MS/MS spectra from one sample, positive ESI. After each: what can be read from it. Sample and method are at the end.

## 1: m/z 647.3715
387.2368	1
432.2570	1
462.2636	1
500.3185	1
506.2834	1
557.3397	3	C27H46N6NaO5+ (C3H6O3 lost)
575.3508	2	C27H48N6NaO6+ (C3H4O2 lost)
585.3349	3	C28H46N6NaO6+ (C2H6O2 lost)
601.3668	3	C29H50N6NaO6+ (CH2O2 lost)
602.3706	1
603.3456	10	C28H48N6NaO7+ (C2H4O lost)
604.3488	2
611.3481	1
619.3751	2	C29H52N6NaO7+ (CO lost)
629.3606	9	C30H50N6NaO7+ (H2O lost)
630.3622	2
647.3712	100	C30H52N6NaO8+ precursor
Assignment: C30H52N6NaO8+; most likely C30H52N6O8 as [M+Na]+. No structure assigned. Class: Carboxylic acids and derivatives. (p = 0.98). RT 4.6 min.

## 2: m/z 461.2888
85.0646	16	C5H9O+
111.0801	16	C7H11O+
113.0594	16	C6H9O2+
185.1320	15	C14H17+
210.1396	14	C16H18+•
211.1475	16	C16H19+
223.1475	31	C17H19+
237.1632	15	C18H21+
255.1736	14	C18H23O+
265.1582	26
273.1844	22	C18H25O2+ (C9H16O4 lost)
283.1685	100	C19H23O2+ (C8H18O4 lost)
285.1842	21	C19H25O2+ (C8H16O4 lost)
301.1789	81	C19H25O3+ (C8H16O3 lost)
385.2361	15	C24H33O4+ (C3H8O2 lost)
425.2667	25	C27H37O4+ (2 H2O lost)
443.2773	60	C27H39O5+ (H2O lost)
461.2888	39	C27H41O6+ precursor
Assignment: Ion formula C27H41O6+; adduct and structure open. (p = 1.00). RT 4.6 min.

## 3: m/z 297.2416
67.0542	33	C5H7+
69.0698	20	C5H9+
81.0697	56	C6H9+
83.0853	13	C6H11+
93.0697	15	C7H9+
95.0853	66	C7H11+
97.1009	12	C7H13+
107.0853	18	C8H11+ (C10H22O3 lost)
109.1009	44	C8H13+ (C10H20O3 lost)
121.1008	24
123.1165	24
135.1164	21	C10H15+ (C8H18O3 lost)
137.1322	13	C10H17+ (C8H16O3 lost)
149.1321	12	C11H17+ (C7H16O3 lost)
243.2102	12	C18H27+ (3 H2O lost)
261.2205	33	C18H29O+ (2 H2O lost)
279.2310	100	C18H31O2+ (H2O lost)
297.2419	15	C18H33O3+ precursor
Assignment: Ion formula C18H33O3+; adduct and structure open. (p = 1.00). RT 4.6 min.

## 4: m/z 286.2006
57.0700	12
81.0697	44	C6H9+
86.0598	100	C4H8NO+
87.0438	17	C4H7O2+ (C11H21NO2 lost)
95.0853	53	C7H11+ (C8H17NO4 lost)
104.0703	73	C4H10NO2+ (C11H18O2 lost)
107.0852	11	C8H11+ (C7H17NO4 lost)
109.0645	28
109.1009	7
123.0801	8	C8H11O+ (C7H17NO3 lost)
123.1165	7
130.0495	7	C5H8NO3+ (C10H20O lost)
137.1321	78	C10H17+ (C5H11NO4 lost)
147.1164	12	C11H15+ (C4H13NO4 lost)
165.1270	42	C11H17O+ (C4H11NO3 lost)
183.1375	22
268.1900	52	C15H26NO3+ (H2O lost)
286.2005	21	C15H28NO4+ precursor
Assignment: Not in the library, but it fragments like 3-hydroxynonanoyl GABA (CCCCCCC(O)CC(=O)NCCCC(=O)O) offset by +26.0157 = +C2H2. Formula C15H27NO4, [M+H]+. The link is tentative. RT 4.6 min.

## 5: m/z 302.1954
55.0544	6	C4H7+
57.0700	19	C4H9+
69.0698	14	C5H9+
76.0391	12	C2H6NO2+
81.0697	15	C6H9+
83.0853	100	C6H11+
95.0853	7	C7H11+
97.1009	14	C7H13+
111.0801	8	C7H11O+ (C8H17NO4 lost)
137.1322	5	C10H17+ (C5H11NO5 lost)
138.1355	7
139.1478	12	C10H19+ (C5H9NO5 lost)
149.1320	7	C11H17+ (C4H11NO5 lost)
167.1426	21	C11H19O+ (C4H9NO4 lost)
185.1532	18	C11H21O2+ (C4H7NO3 lost)
242.1744	10	C13H24NO3+ (C2H4O2 lost)
245.1742	9	C13H25O4+ (C2H3NO lost)
302.1954	7	C15H28NO5+ precursor
Assignment: C15H28NO5+; most likely C15H27NO5 as [M+H]+. No structure assigned. Class: Carboxylic acids and derivatives. (p = 0.99). RT 4.6 min.

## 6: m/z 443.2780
81.0697	18	C6H9+
85.0646	25	C5H9O+
95.0853	16	C7H11+
107.0852	15	C8H11+
111.0802	35	C7H11O+
113.0594	15	C6H9O2+
137.0958	23	C9H13O+
179.1061	13	C11H15O2+
185.1320	22	C14H17+
223.1475	20	C17H19+
227.1424	15	C16H19O+
245.1531	18	C16H21O2+ (C11H18O3 lost)
265.1581	20	C19H21O+ (C8H18O4 lost)
283.1684	100	C19H23O2+ (C8H16O3 lost)
285.1840	29	C19H25O2+ (C8H14O3 lost)
301.1787	28	C19H25O3+ (C8H14O2 lost)
407.2537	18
425.2645	41
Assignment: Ion formula C27H39O5+; adduct and structure open. (p = 1.00). RT 4.6 min.

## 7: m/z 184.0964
69.0698	7	C5H9+ (C4H5NO3 lost)
72.0807	10
81.0697	13	C6H9+ (C3H5NO3 lost)
83.0853	7	C6H11+ (C3H3NO3 lost)
93.0697	6	C7H9+ (C2H5NO3 lost)
95.0853	9	C7H11+ (C2H3NO3 lost)
97.0646	6	C6H9O+ (C3H5NO2 lost)
109.1009	7	C8H13+ (CHNO3 lost)
111.0801	7	C7H11O+ (C2H3NO2 lost)
113.0594	6	C6H9O2+ (C3H5NO lost)
121.1009	8
124.0754	9
125.0594	31	C7H9O2+ (C2H5NO lost)
137.1322	8
139.0750	39	C8H11O2+ (CH3NO lost)
166.0856	12	C9H12NO2+ (H2O lost)
167.0698	22	C9H11O3+ (NH3 lost)
184.0962	100	C9H14NO3+ precursor
Assignment: Ion formula C9H14NO3+; adduct and structure open. (p = 1.00). RT 4.7 min.

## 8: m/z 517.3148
95.0852	12	C7H11+
107.0853	13	C8H11+
109.0645	21	C7H9O+
123.0801	100	C8H11O+
125.0958	10	C8H13O+
135.0801	10	C9H11O+
137.0958	11	C9H13O+
155.1061	16	C9H15O2+
163.1112	24	C11H15O+
438.2716	11
450.2705	43
451.2756	20
462.2705	16
463.2767	13
469.2927	32	C29H41O5+ (CH4O2 lost)
481.2902	26
499.3028	23	C30H43O6+ (H2O lost)
517.3167	37	C30H45O7+ precursor
Assignment: Ion formula C30H45O7+; adduct and structure open. (p = 0.98). RT 4.7 min.

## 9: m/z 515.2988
95.0852	5	C7H11+
99.0437	5	C5H7O2+
107.0852	9	C8H11+
109.0645	36	C7H9O+
123.0801	16	C8H11O+
139.0750	8	C8H11O2+
151.0749	14	C9H11O2+
437.2672	26	C28H37O4+ (C2H6O3 lost)
438.2709	5
449.2672	100	C29H37O4+ (CH6O3 lost)
450.2703	20
461.2669	36	C30H37O4+ (3 H2O lost)
462.2702	7
467.2768	8	C29H39O5+ (CH4O2 lost)
479.2771	19	C30H39O5+ (2 H2O lost)
497.2875	25	C30H41O6+ (H2O lost)
498.2915	5
515.2983	26	C30H43O7+ precursor
Assignment: Ion formula C30H43O7+; adduct and structure open. (p = 0.98). RT 4.7 min.

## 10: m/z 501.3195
69.0698	12	C5H9+
81.0696	8	C6H9+
95.0852	10	C7H11+
107.0853	39	C8H11+
109.1009	16	C8H13+
119.0852	15	C9H11+
121.1008	13
137.0958	100	C9H13O+
139.1114	26	C9H15O+
329.2105	8	C21H29O3+ (C9H16O3 lost)
373.2364	8	C23H33O4+ (C7H12O2 lost)
401.2309	18	C24H33O5+ (C6H12O lost)
447.2872	12	C30H39O3+ (3 H2O lost)
453.2982	10	C29H41O4+ (CH4O2 lost)
465.2986	64	C30H41O4+ (2 H2O lost)
466.3016	11
483.3119	33
501.3201	25	C30H45O6+ precursor
Assignment: Ion formula C30H45O6+; adduct and structure open. (p = 1.00). RT 4.7 min.

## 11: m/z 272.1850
69.0334	3
69.0698	8	C5H9+
81.0697	4	C6H9+ (C8H17NO4 lost)
83.0853	4	C6H11+ (C8H15NO4 lost)
86.0598	5	C4H8NO+ (C10H18O3 lost)
95.0853	11	C7H11+ (C7H15NO4 lost)
97.0646	6	C6H9O+ (C8H17NO3 lost)
102.0547	10	C4H8NO2+ (C10H18O2 lost)
107.0852	5	C8H11+ (C6H15NO4 lost)
109.1009	10	C8H13+ (C6H13NO4 lost)
111.0802	7	C7H11O+ (C7H15NO3 lost)
135.1165	5	C10H15+ (C4H11NO4 lost)
137.1322	8	C10H17+ (C4H9NO4 lost)
153.1270	100	C10H17O+ (C4H9NO3 lost)
154.1304	6
165.1269	3
254.1743	4	C14H24NO3+ (H2O lost)
272.1850	11	C14H26NO4+ precursor
Assignment: Ion formula C14H26NO4+; adduct and structure open. (p = 0.99). RT 4.7 min.

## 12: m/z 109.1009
53.0388	5	C4H5+ (C4H8 lost)
55.0544	5	C4H7+ (C4H6 lost)
65.0385	2
67.0542	81	C5H7+ (C3H6 lost)
68.0575	3
69.0698	3
77.9985	3
79.0540	5	C6H7+ (C2H6 lost)
81.0334	2
81.0697	30	C6H9+ (C2H4 lost)
82.0652	2
86.0061	3
87.0038	38
92.0493	2
96.0091	5
107.0852	4
109.1009	100	C8H13+ precursor
Assignment: Ion formula C8H13+; adduct and structure open. (p = 1.00). RT 4.7 min.

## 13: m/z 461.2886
85.0646	34	C5H9O+
95.0853	21	C7H11+
109.0645	21	C7H9O+
113.0594	26	C6H9O2+
121.0644	26	C8H9O+
179.1060	19	C11H15O2+
185.1319	36	C14H17+
223.1475	21	C17H19+
227.1425	23	C16H19O+
245.1528	34	C16H21O2+
265.1577	22
283.1684	72	C19H23O2+ (C8H18O4 lost)
301.1788	47	C19H25O3+ (C8H16O3 lost)
385.2361	27	C24H33O4+ (C3H8O2 lost)
425.2652	44
443.2766	100	C27H39O5+ (H2O lost)
444.2805	18
461.2891	45	C27H41O6+ precursor
Assignment: Ion formula C27H41O6+; adduct and structure open. (p = 1.00). RT 4.8 min.

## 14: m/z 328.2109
69.0698	3
81.0697	24	C6H9+
86.0598	11	C4H8NO+
95.0852	34	C7H11+
109.1009	5	C8H13+
137.1321	100	C10H17+ (C7H13NO5 lost)
138.1355	6
155.1425	2
165.1269	16	C11H17O+ (C6H13NO4 lost)
183.1375	7	C11H19O2+ (C6H11NO3 lost)
197.1531	2
243.1584	11	C13H23O4+ (C4H7NO lost)
286.2004	5	C15H28NO4+ (C2H2O lost)
328.2107	18	C17H30NO5+ precursor
Assignment: Ion formula C17H30NO5+; adduct and structure open. (p = 0.99). RT 4.8 min.

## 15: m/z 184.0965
69.0697	5	C5H9+ (C4H5NO3 lost)
72.0806	7	C4H10N+ (C5H4O3 lost)
81.0697	11	C6H9+ (C3H5NO3 lost)
83.0853	6	C6H11+ (C3H3NO3 lost)
93.0696	6	C7H9+ (C2H5NO3 lost)
95.0852	7	C7H11+ (C2H3NO3 lost)
97.0646	6	C6H9O+ (C3H5NO2 lost)
109.1009	5	C8H13+ (CHNO3 lost)
121.1008	8
123.1164	5
125.0593	33	C7H9O2+ (C2H5NO lost)
137.1321	7
139.0750	44	C8H11O2+ (CH3NO lost)
141.0541	12	C7H9O3+ (C2H5N lost)
157.0855	6	C8H13O3+ (HCN lost)
166.0854	11	C9H12NO2+ (H2O lost)
167.0697	25	C9H11O3+ (NH3 lost)
184.0961	100	C9H14NO3+ precursor
Assignment: Ion formula C9H14NO3+; adduct and structure open. (p = 1.00). RT 4.8 min.

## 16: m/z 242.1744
57.0700	14	C4H9+ (C9H15NO3 lost)
69.0698	51	C5H9+ (C8H15NO3 lost)
76.0391	51	C2H6NO2+ (C11H18O lost)
81.0696	12	C6H9+ (C7H15NO3 lost)
83.0852	64	C6H11+ (C7H13NO3 lost)
95.0852	46	C7H11+ (C6H13NO3 lost)
97.0645	12	C6H9O+ (C7H15NO2 lost)
97.1009	17	C7H13+ (C6H11NO3 lost)
107.0852	34	C8H11+ (C5H13NO3 lost)
109.1009	31	C8H13+ (C5H11NO3 lost)
111.0801	71	C7H11O+ (C6H13NO2 lost)
121.1008	19
123.1164	15
126.0909	16	C7H12NO+ (C6H12O2 lost)
139.1113	100
149.1320	43	C11H17+ (C2H7NO3 lost)
167.1425	90	C11H19O+ (C2H5NO2 lost)
242.1743	75	C13H24NO3+ precursor
Assignment: Level 3: related to the [M+H-H2O]+ ion of 3-hydroxydecanoyl glycine, CCCCCCCC(O)CC(=O)NCC(=O)O, with +CH2 (+14.0157 Da). Ion formula C13H24NO3+. The scaffold is a hypothesis. RT 4.9 min.

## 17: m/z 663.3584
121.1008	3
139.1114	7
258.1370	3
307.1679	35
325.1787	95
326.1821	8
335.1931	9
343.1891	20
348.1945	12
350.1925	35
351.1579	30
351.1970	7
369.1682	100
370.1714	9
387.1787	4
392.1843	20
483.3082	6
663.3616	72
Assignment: No confident match or formula. RT 4.9 min.

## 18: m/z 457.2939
69.0698	40	C5H9+
71.0854	91	C5H11+
81.0697	78	C6H9+
83.0853	55	C6H11+
85.0646	61	C5H9O+
95.0853	60	C7H11+
99.0802	38	C6H11O+
107.0853	45	C8H11+
109.1010	47	C8H13+
121.1009	41
123.1164	58
135.1165	40	C10H15+
223.1479	37	C17H19+
265.1584	58	C19H21O+ (C9H20O4 lost)
283.1687	51	C19H23O2+ (C9H18O3 lost)
297.1835	80	C20H25O2+ (C8H16O3 lost)
439.2863	90
457.2916	100	C28H41O5+ precursor
Assignment: Ion formula C28H41O5+; adduct and structure open. (p = 0.98). RT 4.9 min.

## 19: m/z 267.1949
69.0698	15	C5H9+ (C11H18O3 lost)
71.0854	69	C5H11+ (C11H16O3 lost)
83.0854	17	C6H11+ (C10H16O3 lost)
93.0697	22	C7H9+ (C9H18O3 lost)
95.0853	21	C7H11+ (C9H16O3 lost)
99.0802	64	C6H11O+ (C10H16O2 lost)
107.0853	18	C8H11+ (C8H16O3 lost)
109.1010	14	C8H13+ (C8H14O3 lost)
117.0696	33	C9H9+ (C7H18O3 lost)
119.0853	16	C9H11+ (C7H16O3 lost)
123.0801	17	C8H11O+ (C8H16O2 lost)
133.1009	36	C10H13+ (C6H14O3 lost)
135.0802	38	C9H11O+ (C7H16O2 lost)
189.1634	26
203.1791	24	C15H23+ (CH2O2 + H2O lost)
213.1634	14	C16H21+ (3 H2O lost)
231.1738	74	C16H23O+ (2 H2O lost)
249.1844	100	C16H25O2+ (H2O lost)
Assignment: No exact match. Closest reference: FA 18:2;O ([M+H]+ 297.2424), shifted by -30.0470 (-C2H6). So [M+H]+ of C16H26O3. The formula is firmer than the structure. RT 5.0 min.

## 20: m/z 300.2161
69.0698	24	C5H9+
81.0697	33	C6H9+
86.0598	100	C4H8NO+
87.0439	20	C4H7O2+
95.0853	67	C7H11+
104.0704	82	C4H10NO2+ (C12H20O2 lost)
107.0853	10	C8H11+ (C8H19NO4 lost)
109.0646	28	C7H9O+ (C9H21NO3 lost)
109.1010	59	C8H13+ (C8H17NO4 lost)
119.0853	10	C9H11+ (C7H19NO4 lost)
121.1009	13
123.0801	14	C8H11O+ (C8H19NO3 lost)
151.1478	62	C11H19+ (C5H11NO4 lost)
161.1321	17	C12H17+ (C4H13NO4 lost)
179.1426	39	C12H19O+ (C4H11NO3 lost)
197.1532	14	C12H21O2+ (C4H9NO2 lost)
282.2057	60	C16H28NO3+ (H2O lost)
300.2160	26	C16H30NO4+ precursor
Assignment: Ion formula C16H30NO4+; adduct and structure open. (p = 0.99). RT 5.0 min.

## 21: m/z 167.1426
55.0544	38	C4H7+ (C7H12O lost)
57.0700	23	C4H9+ (C7H10O lost)
69.0334	18	C4H5O+ (C7H14 lost)
69.0698	63	C5H9+ (C6H10O lost)
71.0854	13	C5H11+ (C6H8O lost)
73.0646	45	C4H9O+ (C7H10 lost)
83.0853	64	C6H11+ (C5H8O lost)
93.0696	17	C7H9+ (C4H10O lost)
95.0853	38	C7H11+ (C4H8O lost)
97.0645	57	C6H9O+ (C5H10 lost)
97.1009	18	C7H13+ (C4H6O lost)
107.0852	28	C8H11+ (C3H8O lost)
109.1009	25	C8H13+ (C3H6O lost)
111.0801	60	C7H11O+ (C4H8 lost)
121.1008	24
123.1164	24
149.1321	16	C11H17+ (H2O lost)
167.1425	100	C11H19O+ precursor
Assignment: Ion formula C11H19O+; adduct and structure open. (p = 1.00). RT 5.0 min.

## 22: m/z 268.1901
57.0701	10	C4H9+
81.0697	23	C6H9+ (C9H17NO3 lost)
86.0598	23	C4H8NO+ (C11H18O2 lost)
95.0489	8	C6H7O+ (C9H19NO2 lost)
95.0853	47	C7H11+ (C8H15NO3 lost)
107.0853	9	C8H11+ (C7H15NO3 lost)
109.0646	6	C7H9O+ (C8H17NO2 lost)
109.1010	12	C8H13+ (C7H13NO3 lost)
112.0754	10	C6H10NO+ (C9H16O2 lost)
121.1009	6
123.0802	23	C8H11O+ (C7H15NO2 lost)
123.1165	14
137.1322	100	C10H17+ (C5H9NO3 lost)
147.1165	6	C11H15+ (C4H11NO3 lost)
152.1067	8	C9H14NO+ (C6H12O2 lost)
165.1270	66	C11H17O+ (C4H9NO2 lost)
198.1121	27	C10H16NO3+ (C5H10 lost)
268.1903	24	C15H26NO3+ precursor
Assignment: Ion formula C15H26NO3+; adduct and structure open. (p = 1.00). RT 5.0 min.

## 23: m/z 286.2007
55.0544	5	C4H7+
57.0700	11	C4H9+
69.0698	14	C5H9+
73.0647	15	C4H9O+
83.0853	54	C6H11+
95.0853	21	C7H11+ (C8H17NO4 lost)
97.0646	12	C6H9O+ (C9H19NO3 lost)
97.1010	9	C7H13+ (C8H15NO4 lost)
102.0548	22	C4H8NO2+ (C11H20O2 lost)
107.0853	9	C8H11+ (C7H17NO4 lost)
109.1009	10	C8H13+ (C7H15NO4 lost)
111.0802	15	C7H11O+ (C8H17NO3 lost)
121.1010	6
123.1165	10
149.1321	18	C11H17+ (C4H11NO4 lost)
167.1426	100	C11H19O+ (C4H9NO3 lost)
168.1459	6
286.2008	22	C15H28NO4+ precursor
Assignment: Ion formula C15H28NO4+; adduct and structure open. (p = 0.99). RT 5.1 min.

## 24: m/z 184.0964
69.0698	7	C5H9+ (C4H5NO3 lost)
72.0807	7	C4H10N+ (C5H4O3 lost)
81.0697	11	C6H9+ (C3H5NO3 lost)
83.0854	7	C6H11+ (C3H3NO3 lost)
86.0598	9	C4H8NO+ (C5H6O2 lost)
93.0697	5	C7H9+ (C2H5NO3 lost)
95.0853	7	C7H11+ (C2H3NO3 lost)
97.0646	7	C6H9O+ (C3H5NO2 lost)
111.0802	6	C7H11O+ (C2H3NO2 lost)
121.0646	5	C8H9O+ (CH5NO2 lost)
121.1009	9
125.0594	33	C7H9O2+ (C2H5NO lost)
139.0751	44	C8H11O2+ (CH3NO lost)
157.0855	6	C8H13O3+ (HCN lost)
166.0857	11	C9H12NO2+ (H2O lost)
167.0699	25	C9H11O3+ (NH3 lost)
167.1062	5
184.0962	100	C9H14NO3+ precursor
Assignment: Ion formula C9H14NO3+; adduct and structure open. (p = 1.00). RT 5.1 min.

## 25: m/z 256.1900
57.0700	7	C4H9+ (C10H17NO3 lost)
69.0698	42	C5H9+ (C9H17NO3 lost)
81.0697	6	C6H9+ (C8H17NO3 lost)
83.0853	35	C6H11+ (C8H15NO3 lost)
90.0547	59	C3H8NO2+ (C11H18O lost)
95.0853	13	C7H11+ (C7H15NO3 lost)
97.0646	6	C6H9O+ (C8H17NO2 lost)
97.1009	6	C7H13+ (C7H13NO3 lost)
107.0853	8	C8H11+ (C6H15NO3 lost)
109.1009	11	C8H13+ (C6H13NO3 lost)
111.0801	53	C7H11O+ (C7H15NO2 lost)
121.1009	4
126.0910	47	C7H12NO+ (C7H14O2 lost)
149.1321	11	C11H17+ (C3H9NO3 lost)
153.1270	15
167.1426	22	C11H19O+ (C3H7NO2 lost)
238.1796	24
256.1901	100	C14H26NO3+ precursor
Assignment: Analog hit: FA 11:1 amide of glycine | [M+H]+ | delta +14.0157 | +CH2. That gives C14H25NO3 ([M+H]+). Treat the relationship as a lead only. RT 5.1 min.

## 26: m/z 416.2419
58.0653	45	C3H8N+
74.0963	59	C4H12N+
81.0697	39	C6H9+
84.0442	40	C4H6NO+
95.0853	37	C7H11+
152.0337	49	C7H6NO3+
159.1167	38	C12H15+
170.0443	41	C7H8NO4+
173.1321	52	C13H17+
188.0549	100	C7H10NO5+
210.1120	55	C11H16NO3+
253.1945	50	C19H25+ (C5H9NO5 lost)
254.1977	63
255.2003	60
271.2051	52	C19H27O+ (C5H7NO4 lost)
370.2367	54	C23H32NO3+ (CH2O2 lost)
398.2270	43
416.2398	48	C24H34NO5+ precursor
Assignment: C24H34NO5+; most likely C24H33NO5 as [M+H]+. No structure assigned. (p = 0.93). RT 5.1 min.

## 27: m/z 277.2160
67.0542	28	C5H7+
79.0540	17	C6H7+ (C12H22O2 lost)
81.0697	32	C6H9+ (C12H20O2 lost)
93.0697	35	C7H9+ (C11H20O2 lost)
95.0853	48	C7H11+ (C11H18O2 lost)
107.0852	35	C8H11+ (C10H18O2 lost)
109.1009	42	C8H13+ (C10H16O2 lost)
121.1009	38
133.1008	16	C10H13+ (C8H16O2 lost)
135.1165	39	C10H15+ (C8H14O2 lost)
147.1164	19	C11H15+ (C7H14O2 lost)
149.1321	21	C11H17+ (C7H12O2 lost)
163.1477	19	C12H19+ (C6H10O2 lost)
203.0697	16
231.0642	36
259.0587	40
259.2048	18	C18H27O+ (H2O lost)
277.2151	100	C18H29O2+ precursor
Assignment: Ion formula C18H29O2+; adduct and structure open. Class: Fatty Acyls. (p = 1.00). RT 5.1 min.

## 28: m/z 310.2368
55.0544	9	C4H7+
69.0698	14	C5H9+
83.0853	9	C6H11+
86.0598	59	C4H8NO+
95.0853	15	C7H11+
97.1009	33	C7H13+
104.0703	28	C4H10NO2+
109.1009	58	C8H13+
123.1165	8
130.0496	18	C5H8NO3+ (C13H24 lost)
133.1009	9	C10H13+ (C8H19NO3 lost)
137.0958	20	C9H13O+ (C9H19NO2 lost)
147.1164	9	C11H15+ (C7H17NO3 lost)
189.1632	19	C14H21+ (C4H11NO3 lost)
207.1738	20	C14H23O+ (C4H9NO2 lost)
214.1431	12	C11H20NO3+ (C7H12 lost)
240.1587	8	C13H22NO3+ (C5H10 lost)
310.2366	100	C18H32NO3+ precursor
Assignment: Ion formula C18H32NO3+; adduct and structure open. (p = 1.00). RT 5.1 min.

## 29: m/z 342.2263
69.0697	38	C5H9+
81.0696	30	C6H9+
85.0645	7	C5H9O+
86.0597	21	C4H8NO+
95.0852	66	C7H11+
109.0644	6	C7H9O+
109.1008	29	C8H13+
121.1008	6
137.0957	10	C9H13O+
151.1476	100	C11H19+ (C7H13NO5 lost)
152.1509	6
161.1319	7	C12H17+ (C6H15NO5 lost)
179.1424	22	C12H19O+ (C6H13NO4 lost)
197.1530	10	C12H21O2+ (C6H11NO3 lost)
211.1685	7	C13H23O2+ (C5H9NO3 lost)
257.1738	39	C14H25O4+ (C4H7NO lost)
300.2157	8	C16H30NO4+ (C2H2O lost)
342.2260	37	C18H32NO5+ precursor
Assignment: Ion formula C18H32NO5+; adduct and structure open. (p = 0.93). RT 5.1 min.

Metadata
Organism or sample type: Alternaria
Mass spectrometer: Q Exactive
Study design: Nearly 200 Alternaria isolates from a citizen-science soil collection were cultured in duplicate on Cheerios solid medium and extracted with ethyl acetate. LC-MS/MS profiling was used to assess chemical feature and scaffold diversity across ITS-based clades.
Material: fungal culture extract
Time: 3 weeks
Method: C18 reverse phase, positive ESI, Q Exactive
Extract: ethyl acetate
Data set: Chemical and Genetic Fungal Diversity
Keywords: LCMS, ALTERNARIA
